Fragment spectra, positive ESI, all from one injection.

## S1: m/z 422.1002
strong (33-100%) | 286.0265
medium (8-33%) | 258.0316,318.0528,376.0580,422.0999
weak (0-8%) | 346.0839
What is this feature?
Main product ions: 318.0528 C16H13ClNO4+, 286.0265 C15H9ClNO3+. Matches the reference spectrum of O-Des[2-aminoethyl]-O-carboxymethyl dehydroamlodipine. Formula C20H20ClNO7, ion [M+H]+, structure CCOC(=O)c1c(COCC(=O)O)nc(C)c(C(=O)OC)c1-c1ccccc1Cl. Observed at 513 s.

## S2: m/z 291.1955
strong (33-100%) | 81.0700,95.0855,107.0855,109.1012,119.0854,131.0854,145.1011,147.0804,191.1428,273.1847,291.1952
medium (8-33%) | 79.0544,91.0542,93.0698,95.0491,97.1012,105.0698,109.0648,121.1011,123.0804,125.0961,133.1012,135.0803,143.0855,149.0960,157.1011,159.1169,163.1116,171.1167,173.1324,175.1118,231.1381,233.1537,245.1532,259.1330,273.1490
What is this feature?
Fragment formulas: 273.1847 C18H25O2+, 147.0804 C10H11O+, 145.1011 C11H13+, 119.0854 C9H11+, 107.0855 C8H11+, 81.0700 C6H9+. Ion formula C18H27O3+; adduct and structure open. Observed at 524 s.

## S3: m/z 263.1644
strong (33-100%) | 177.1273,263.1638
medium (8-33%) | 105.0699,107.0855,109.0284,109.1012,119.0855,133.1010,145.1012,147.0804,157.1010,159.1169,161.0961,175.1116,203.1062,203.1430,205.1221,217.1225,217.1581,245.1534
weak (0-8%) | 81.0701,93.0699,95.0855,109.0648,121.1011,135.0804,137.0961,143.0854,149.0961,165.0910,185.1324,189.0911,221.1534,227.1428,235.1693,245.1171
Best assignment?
Main product ions: 245.1534 C16H21O2+, 217.1225 C14H17O2+, 177.1273 C12H17O+, 147.0804 C10H11O+, 119.0855 C9H11+, 109.0284 C6H5O2+. Ion formula C16H23O3+; adduct and structure open. Observed at 516 s.

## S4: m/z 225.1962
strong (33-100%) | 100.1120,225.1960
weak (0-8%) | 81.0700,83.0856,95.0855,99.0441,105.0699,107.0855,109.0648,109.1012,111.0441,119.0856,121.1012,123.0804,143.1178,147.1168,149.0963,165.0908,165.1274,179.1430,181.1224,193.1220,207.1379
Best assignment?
Peaks explained: 143.1178 C7H15N2O+, 123.0804 C8H11O+, 100.1120 C6H14N+, 83.0856 C6H11+. [M+H]+ of C13H24N2O: Dicyclohexylurea, O=C(NC1CCCCC1)NC1CCCCC1. Class: Organic carbonic acids and derivatives. Observed at 512 s.
Candidates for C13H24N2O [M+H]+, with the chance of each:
  Dicyclohexylurea, O=C(NC1CCCCC1)NC1CCCCC1: 0.93
  not listed: 0.07

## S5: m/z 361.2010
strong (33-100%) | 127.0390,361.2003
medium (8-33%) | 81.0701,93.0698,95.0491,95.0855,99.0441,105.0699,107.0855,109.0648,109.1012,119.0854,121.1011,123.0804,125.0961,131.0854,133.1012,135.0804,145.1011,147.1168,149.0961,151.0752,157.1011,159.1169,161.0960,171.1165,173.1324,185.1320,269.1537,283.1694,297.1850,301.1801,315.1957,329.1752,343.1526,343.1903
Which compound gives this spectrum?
Assigned ions: 343.1903 C21H27O4+, 127.0390 C6H7O3+, 107.0855 C8H11+. Ion formula C21H29O5+; adduct and structure open. Observed at 513 s.

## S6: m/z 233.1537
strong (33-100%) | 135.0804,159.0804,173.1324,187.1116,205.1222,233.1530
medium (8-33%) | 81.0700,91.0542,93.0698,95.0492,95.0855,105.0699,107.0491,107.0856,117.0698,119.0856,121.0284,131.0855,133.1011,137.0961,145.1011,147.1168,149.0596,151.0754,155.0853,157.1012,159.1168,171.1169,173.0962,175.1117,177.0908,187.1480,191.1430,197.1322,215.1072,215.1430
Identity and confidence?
Assigned ions: 205.1222 C13H17O2+, 173.1324 C13H17+, 159.0804 C11H11O+, 135.0804 C9H11O+. Ion formula C15H21O2+; adduct and structure open. Observed at 519 s.

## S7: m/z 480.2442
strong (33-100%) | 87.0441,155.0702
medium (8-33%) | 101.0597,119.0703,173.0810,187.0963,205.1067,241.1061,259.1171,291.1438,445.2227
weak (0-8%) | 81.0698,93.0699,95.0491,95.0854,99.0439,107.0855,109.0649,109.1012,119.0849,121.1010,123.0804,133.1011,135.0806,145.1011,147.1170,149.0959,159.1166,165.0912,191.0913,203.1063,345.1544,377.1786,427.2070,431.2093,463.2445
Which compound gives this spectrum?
Main product ions: 259.1171 C12H19O6+, 173.0810 C8H13O4+, 155.0702 C8H11O3+, 119.0703 C5H11O3+, 101.0597 C5H9O2+, 87.0441 C4H7O2+. C21H38NO11+; most likely C21H34O11 as [M+NH4]+. No structure assigned. Class: Carboxylic acids and derivatives. Observed at 514 s.
Candidates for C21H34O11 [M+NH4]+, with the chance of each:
  COC(=O)CC(C)OC(=O)CC(C)OC(=O)CC(C)OC(=O)CC(C)OC(=O)CC(C)O (in silico): 0.18
  not listed: 0.82

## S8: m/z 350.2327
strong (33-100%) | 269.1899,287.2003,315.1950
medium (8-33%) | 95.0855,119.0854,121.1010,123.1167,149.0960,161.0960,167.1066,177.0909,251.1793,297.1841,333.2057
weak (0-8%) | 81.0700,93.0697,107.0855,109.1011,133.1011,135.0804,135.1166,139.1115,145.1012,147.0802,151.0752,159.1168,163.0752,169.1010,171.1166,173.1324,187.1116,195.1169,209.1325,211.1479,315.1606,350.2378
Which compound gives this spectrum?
Fragments: 315.1950 C20H27O3+, 287.2003 C19H27O2+, 269.1899 C19H25O+, 251.1793 C19H23+, 177.0909 C11H13O2+, 161.0960 C11H13O+. C20H32NO4+; most likely C20H28O4 as [M+NH4]+. No structure assigned. Observed at 515 s.

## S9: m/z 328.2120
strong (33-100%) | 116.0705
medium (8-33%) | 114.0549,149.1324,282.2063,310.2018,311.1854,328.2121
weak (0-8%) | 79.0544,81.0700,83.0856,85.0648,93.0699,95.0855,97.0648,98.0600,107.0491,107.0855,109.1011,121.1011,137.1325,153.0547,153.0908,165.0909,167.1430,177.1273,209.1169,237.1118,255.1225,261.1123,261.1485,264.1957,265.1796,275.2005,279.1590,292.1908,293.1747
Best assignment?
Fragments: 311.1854 C17H27O5+, 310.2018 C17H28NO4+, 282.2063 C16H28NO3+, 149.1324 C11H17+, 116.0705 C5H10NO2+, 114.0549 C5H8NO2+. Ion formula C17H30NO5+; adduct and structure open. Class: Carboxylic acids and derivatives. Observed at 523 s.

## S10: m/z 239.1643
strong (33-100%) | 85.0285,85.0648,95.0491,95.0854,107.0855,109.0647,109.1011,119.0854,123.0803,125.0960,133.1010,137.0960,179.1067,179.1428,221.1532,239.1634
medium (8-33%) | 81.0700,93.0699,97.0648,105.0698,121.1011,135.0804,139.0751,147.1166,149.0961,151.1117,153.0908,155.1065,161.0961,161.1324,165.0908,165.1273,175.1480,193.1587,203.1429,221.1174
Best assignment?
Assigned ions: 221.1532 C14H21O2+, 179.1428 C12H19O+, 137.0960 C9H13O+, 109.0647 C7H9O+, 95.0854 C7H11+, 85.0648 C5H9O+. Ion formula C14H23O3+; adduct and structure open. Observed at 524 s.

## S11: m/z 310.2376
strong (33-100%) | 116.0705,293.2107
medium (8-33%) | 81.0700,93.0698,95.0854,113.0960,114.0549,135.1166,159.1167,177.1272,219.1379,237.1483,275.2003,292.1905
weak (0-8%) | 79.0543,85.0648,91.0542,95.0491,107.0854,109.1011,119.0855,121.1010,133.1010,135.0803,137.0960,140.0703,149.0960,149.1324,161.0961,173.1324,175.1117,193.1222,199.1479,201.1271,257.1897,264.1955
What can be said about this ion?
Fragment formulas: 293.2107 C18H29O3+, 116.0705 C5H10NO2+. Ion formula C18H32NO3+; adduct and structure open. Observed at 520 s.

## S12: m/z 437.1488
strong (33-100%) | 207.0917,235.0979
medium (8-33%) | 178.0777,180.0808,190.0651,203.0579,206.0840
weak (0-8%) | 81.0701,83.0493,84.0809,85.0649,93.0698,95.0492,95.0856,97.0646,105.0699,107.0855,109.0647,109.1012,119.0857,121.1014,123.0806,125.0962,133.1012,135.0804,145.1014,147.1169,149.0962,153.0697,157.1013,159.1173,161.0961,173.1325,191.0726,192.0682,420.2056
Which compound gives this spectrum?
Assigned ions: 235.0979 C14H11N4+, 207.0917 C14H11N2+, 190.0651 C14H8N+. Tentative: Losartan carboxylic acid (C22H21ClN6O2, [M+H]+), CCCCc1nc(Cl)c(C(=O)O)n1Cc1ccc(-c2ccccc2-c2nn[nH]n2)cc1, or a close isomer. Class: Benzene and substituted derivatives. Observed at 522 s.

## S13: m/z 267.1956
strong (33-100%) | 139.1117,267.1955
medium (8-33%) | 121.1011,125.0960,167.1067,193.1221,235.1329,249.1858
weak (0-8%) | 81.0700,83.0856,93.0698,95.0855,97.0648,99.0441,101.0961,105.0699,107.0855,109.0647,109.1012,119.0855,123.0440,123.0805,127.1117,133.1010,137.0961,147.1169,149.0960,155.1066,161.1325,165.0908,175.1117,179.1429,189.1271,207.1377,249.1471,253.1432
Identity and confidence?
Peaks explained: 167.1067 C10H15O2+, 139.1117 C9H15O+, 125.0960 C8H13O+. Ion formula C16H27O3+; adduct and structure open. Observed at 524 s.

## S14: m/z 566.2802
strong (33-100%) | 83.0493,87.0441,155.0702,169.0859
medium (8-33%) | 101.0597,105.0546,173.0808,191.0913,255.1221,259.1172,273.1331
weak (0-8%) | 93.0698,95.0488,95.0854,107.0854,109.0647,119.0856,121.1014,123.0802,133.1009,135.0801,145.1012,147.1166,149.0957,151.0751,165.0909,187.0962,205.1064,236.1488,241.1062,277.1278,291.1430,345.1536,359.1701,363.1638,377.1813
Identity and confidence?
C25H44NO13+; most likely C25H40O13 as [M+NH4]+. No structure assigned. Class: Carboxylic acids and derivatives. Observed at 520 s.

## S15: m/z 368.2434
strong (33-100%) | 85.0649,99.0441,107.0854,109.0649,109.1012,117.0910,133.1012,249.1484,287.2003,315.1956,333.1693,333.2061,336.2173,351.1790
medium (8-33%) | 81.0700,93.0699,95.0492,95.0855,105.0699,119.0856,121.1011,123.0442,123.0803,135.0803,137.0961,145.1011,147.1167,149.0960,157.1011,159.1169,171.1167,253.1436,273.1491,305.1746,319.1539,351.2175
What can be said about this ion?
Fragment formulas: 336.2173 C19H30NO4+, 333.2061 C20H29O4+. Ion formula C20H34NO5+; adduct and structure open. Observed at 517 s.

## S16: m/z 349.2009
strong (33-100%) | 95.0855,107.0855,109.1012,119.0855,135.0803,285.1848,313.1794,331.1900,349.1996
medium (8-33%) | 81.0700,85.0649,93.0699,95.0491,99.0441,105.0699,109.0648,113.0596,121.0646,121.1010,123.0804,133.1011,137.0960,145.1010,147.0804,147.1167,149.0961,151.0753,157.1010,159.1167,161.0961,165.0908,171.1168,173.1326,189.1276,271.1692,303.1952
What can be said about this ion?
Ion formula C20H29O5+; adduct and structure open. Observed at 521 s.

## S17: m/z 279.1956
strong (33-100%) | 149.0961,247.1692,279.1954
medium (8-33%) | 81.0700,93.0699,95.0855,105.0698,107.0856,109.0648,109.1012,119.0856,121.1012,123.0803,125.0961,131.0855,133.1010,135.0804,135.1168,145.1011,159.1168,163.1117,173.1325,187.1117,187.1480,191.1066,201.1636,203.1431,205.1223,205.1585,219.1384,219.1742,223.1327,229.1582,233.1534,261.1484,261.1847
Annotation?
Fragments: 247.1692 C16H23O2+, 163.1117 C11H15O+, 149.0961 C10H13O+, 145.1011 C11H13+. Ion formula C17H27O3+; adduct and structure open. Observed at 512 s.

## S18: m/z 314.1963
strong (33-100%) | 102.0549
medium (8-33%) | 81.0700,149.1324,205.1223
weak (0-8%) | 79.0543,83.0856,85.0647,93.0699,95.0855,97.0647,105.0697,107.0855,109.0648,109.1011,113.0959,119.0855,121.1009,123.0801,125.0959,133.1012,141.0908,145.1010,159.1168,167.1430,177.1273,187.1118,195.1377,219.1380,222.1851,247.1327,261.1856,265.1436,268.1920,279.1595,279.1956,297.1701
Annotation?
Fragment formulas: 205.1223 C13H17O2+, 149.1324 C11H17+. Ion formula C16H28NO5+; adduct and structure open. Observed at 513 s.

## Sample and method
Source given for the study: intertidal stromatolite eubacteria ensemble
Instrument: Q Exactive
Extract: methanol (100%)
Setting: stromatolite barrage pool
Material: pool water (dissolved organic matter)
Method: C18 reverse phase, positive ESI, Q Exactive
Site: S2
Project: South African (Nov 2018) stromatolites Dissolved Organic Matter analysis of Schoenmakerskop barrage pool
